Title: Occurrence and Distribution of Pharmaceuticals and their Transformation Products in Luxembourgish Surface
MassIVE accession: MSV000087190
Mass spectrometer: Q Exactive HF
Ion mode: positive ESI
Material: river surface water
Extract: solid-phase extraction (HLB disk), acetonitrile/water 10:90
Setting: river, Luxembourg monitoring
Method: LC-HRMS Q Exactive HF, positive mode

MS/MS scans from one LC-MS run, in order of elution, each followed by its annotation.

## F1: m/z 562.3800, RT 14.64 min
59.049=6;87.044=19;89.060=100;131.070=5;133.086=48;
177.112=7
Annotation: Ion C25H56NO12+, likely [M+NH4]+ of C25H52O12; structure open. Class: Organooxygen compounds. Confidence 0.98.
Possible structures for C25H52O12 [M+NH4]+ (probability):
- CC(C)OCCOCCOCCOCCOCCOCCOCCOCCOCCOCCOCCO: 0.06
- CCOCCOCCOCCOCCOCCOCCOCCOCCOCCOCCOCCOC: 0.05
- CC(COCCOCCOCCOCCOCCO)OCC(C)OCC(C)OCCOCCOCCO (in silico): 0.04
- not listed: 0.85
Fragment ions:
- m/z 177.112 C8H17O4+
- m/z 133.086 C6H13O3+
- m/z 131.070 C6H11O3+
- m/z 89.060 C4H9O2+
- m/z 87.044 C4H7O2+
- m/z 59.049 C3H7O+

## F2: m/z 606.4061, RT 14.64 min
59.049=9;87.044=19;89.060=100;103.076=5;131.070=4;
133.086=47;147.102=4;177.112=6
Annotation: Ion C27H60NO13+, likely [M+NH4]+ of C27H56O13; structure open. Class: Organooxygen compounds. Confidence 0.99.
Fragment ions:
- m/z 177.112 C8H17O4+
- m/z 133.086 C6H13O3+
- m/z 131.070 C6H11O3+
- m/z 103.076 C5H11O2+
- m/z 89.060 C4H9O2+
- m/z 87.044 C4H7O2+
- m/z 59.049 C3H7O+

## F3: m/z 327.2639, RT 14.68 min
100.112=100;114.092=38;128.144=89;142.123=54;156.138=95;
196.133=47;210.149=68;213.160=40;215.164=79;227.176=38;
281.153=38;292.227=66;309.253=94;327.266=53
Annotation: Tentative composition C18H35N2O3+. Confidence 0.79.
Fragment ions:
- m/z 327.266 C18H35N2O3+ precursor
- m/z 309.253 C18H33N2O2+ loss of H2O
- m/z 292.227 C18H30NO2+ loss of H2O + NH3
- m/z 227.176 C12H23N2O2+
- m/z 215.164 C12H23O3+
- m/z 213.160 C11H21N2O2+
- m/z 210.149 C12H20NO2+
- m/z 196.133 C11H18NO2+
- m/z 156.138 C9H18NO+
- m/z 142.123 C8H16NO+
- m/z 128.144 C8H18N+
- m/z 114.092 C6H12NO+
- m/z 100.112 C6H14N+

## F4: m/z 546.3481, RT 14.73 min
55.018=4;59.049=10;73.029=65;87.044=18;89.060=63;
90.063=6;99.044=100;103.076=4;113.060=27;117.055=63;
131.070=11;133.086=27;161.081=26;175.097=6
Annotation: Ion C24H52NO12+, likely [M+NH4]+ of C24H48O12; structure open. Confidence 0.99.
Fragment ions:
- m/z 175.097 C8H15O4+
- m/z 161.081 C7H13O4+
- m/z 133.086 C6H13O3+
- m/z 131.070 C6H11O3+
- m/z 117.055 C5H9O3+
- m/z 113.060 C6H9O2+
- m/z 103.076 C5H11O2+
- m/z 99.044 C5H7O2+
- m/z 89.060 C4H9O2+
- m/z 87.044 C4H7O2+
- m/z 73.029 C3H5O2+
- m/z 59.049 C3H7O+
- m/z 55.018 C3H3O+

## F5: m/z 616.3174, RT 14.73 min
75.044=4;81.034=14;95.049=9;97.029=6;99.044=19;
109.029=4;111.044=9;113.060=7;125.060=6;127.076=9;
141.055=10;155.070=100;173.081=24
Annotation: Ion C26H50NO15+, likely [M+NH4]+ of C26H46O15; structure open. Confidence 0.90.
Fragment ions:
- m/z 173.081 C8H13O4+
- m/z 155.070 C8H11O3+
- m/z 141.055 C7H9O3+
- m/z 127.076 C7H11O2+
- m/z 125.060 C7H9O2+
- m/z 113.060 C6H9O2+
- m/z 111.044 C6H7O2+
- m/z 99.044 C5H7O2+
- m/z 97.029 C5H5O2+
- m/z 95.049 C6H7O+
- m/z 81.034 C5H5O+

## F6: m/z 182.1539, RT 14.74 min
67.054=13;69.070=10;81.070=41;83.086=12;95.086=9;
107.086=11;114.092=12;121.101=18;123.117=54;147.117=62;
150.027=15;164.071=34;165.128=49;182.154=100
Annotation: Ion formula C11H20NO+; adduct and structure open. Confidence 0.99.
Fragment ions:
- m/z 182.154 C11H20NO+ precursor
- m/z 165.128 C11H17O+ loss of NH3
- m/z 147.117 C11H15+ loss of H2O + NH3
- m/z 123.117 C9H15+ loss of C2H5NO
- m/z 121.101 C9H13+ loss of C2H7NO
- m/z 114.092 C6H12NO+ loss of C5H8
- m/z 107.086 C8H11+ loss of C3H9NO
- m/z 95.086 C7H11+ loss of C4H9NO
- m/z 83.086 C6H11+ loss of C5H9NO
- m/z 81.070 C6H9+
- m/z 69.070 C5H9+
- m/z 67.054 C5H7+

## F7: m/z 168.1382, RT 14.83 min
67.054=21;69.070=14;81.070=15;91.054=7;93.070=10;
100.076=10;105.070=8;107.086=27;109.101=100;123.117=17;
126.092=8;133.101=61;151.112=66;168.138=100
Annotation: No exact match. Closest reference: 3-hydroxy-4-decenoic acid, CCCCCC=CC(O)CC(=O)O ([M+H-H2O]+ 169.1223), shifted by -0.9840 (+HN -O). Ion formula C10H18NO+. Reads as O replaced by NH (such as acid to amide).
Fragment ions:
- m/z 168.138 C10H18NO+ precursor
- m/z 151.112 C10H15O+ loss of NH3
- m/z 133.101 C10H13+ loss of H2O + NH3
- m/z 126.092 C7H12NO+ loss of C3H6
- m/z 123.117 C9H15+ loss of CH3NO
- m/z 109.101 C8H13+ loss of C2H5NO
- m/z 107.086 C8H11+ loss of C2H7NO
- m/z 105.070 C8H9+ loss of C2H9NO
- m/z 100.076 C5H10NO+ loss of C5H8
- m/z 93.070 C7H9+ loss of C3H9NO
- m/z 91.054 C7H7+ loss of C3H11NO
- m/z 81.070 C6H9+ loss of C4H9NO
- m/z 69.070 C5H9+ loss of C5H9NO
- m/z 67.054 C5H7+

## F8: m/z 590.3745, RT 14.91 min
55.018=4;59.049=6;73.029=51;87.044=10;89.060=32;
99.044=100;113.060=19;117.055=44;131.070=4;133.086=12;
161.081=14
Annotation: Ion C26H56NO13+, likely [M+NH4]+ of C26H52O13; structure open. Confidence 0.99.
Possible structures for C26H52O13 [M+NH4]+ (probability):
- CC(C)OCCOCCOCCOCCOCCOCCOCCOCCOCCOCCOCCC(=O)O: 0.10
- CCCOCCOCCOCCOCCOCCOCCOCCOCCOCCOCCOCCC(=O)O: 0.05
- not listed: 0.85
Fragment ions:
- m/z 161.081 C7H13O4+
- m/z 133.086 C6H13O3+
- m/z 131.070 C6H11O3+
- m/z 117.055 C5H9O3+
- m/z 113.060 C6H9O2+
- m/z 99.044 C5H7O2+
- m/z 89.060 C4H9O2+
- m/z 87.044 C4H7O2+
- m/z 73.029 C3H5O2+
- m/z 59.049 C3H7O+

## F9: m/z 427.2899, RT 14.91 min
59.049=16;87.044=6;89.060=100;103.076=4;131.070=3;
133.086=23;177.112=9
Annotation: Ion C20H43O9+, likely [M+H]+ of C20H42O9; structure open. Confidence 0.98.
Fragment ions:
- m/z 177.112 C8H17O4+
- m/z 133.086 C6H13O3+
- m/z 89.060 C4H9O2+
- m/z 87.044 C4H7O2+
- m/z 59.049 C3H7O+

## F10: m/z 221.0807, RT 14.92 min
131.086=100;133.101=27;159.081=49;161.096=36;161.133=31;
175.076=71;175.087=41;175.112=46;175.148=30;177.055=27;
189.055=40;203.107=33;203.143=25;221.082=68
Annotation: Ion formula C12H13O4+; adduct and structure open. Confidence 0.99.
Fragment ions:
- m/z 221.082 C12H13O4+ precursor
- m/z 189.055 C11H9O3+ loss of CH4O
- m/z 177.055 C10H9O3+ loss of C2H4O
- m/z 175.076 C11H11O2+ loss of CH2O2
- m/z 159.081 C11H11O+ loss of CH2O3
- m/z 133.101 C10H13+ loss of C2O4
- m/z 131.086 C10H11+ loss of C2H2O4

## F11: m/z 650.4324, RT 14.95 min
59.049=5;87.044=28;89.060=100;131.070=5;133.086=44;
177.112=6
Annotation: Ion C29H64NO14+, likely [M+NH4]+ of C29H60O14; structure open. Confidence 0.92.
Fragment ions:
- m/z 177.112 C8H17O4+
- m/z 133.086 C6H13O3+
- m/z 131.070 C6H11O3+
- m/z 89.060 C4H9O2+
- m/z 87.044 C4H7O2+
- m/z 59.049 C3H7O+

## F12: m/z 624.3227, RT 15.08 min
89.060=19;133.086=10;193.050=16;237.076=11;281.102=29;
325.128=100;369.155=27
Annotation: Ion C28H50NO14+, likely [M+NH4]+ of C28H46O14; structure open. Class: Benzene and substituted derivatives. Confidence 0.91.
Possible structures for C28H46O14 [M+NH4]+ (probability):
- O=C(OCCOCCOCCOCCOCCO)c1ccc(C(=O)OCCOCCOCCOCCOCCO)cc1: 0.30
- O=C(OCCOCCOCCOCCOCCO)c1ccccc1C(=O)OCCOCCOCCOCCOCCO (in silico): 0.04
- not listed: 0.66
Fragment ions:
- m/z 325.128 C16H21O7+
- m/z 281.102 C14H17O6+
- m/z 237.076 C12H13O5+
- m/z 193.050 C10H9O4+
- m/z 133.086 C6H13O3+
- m/z 89.060 C4H9O2+
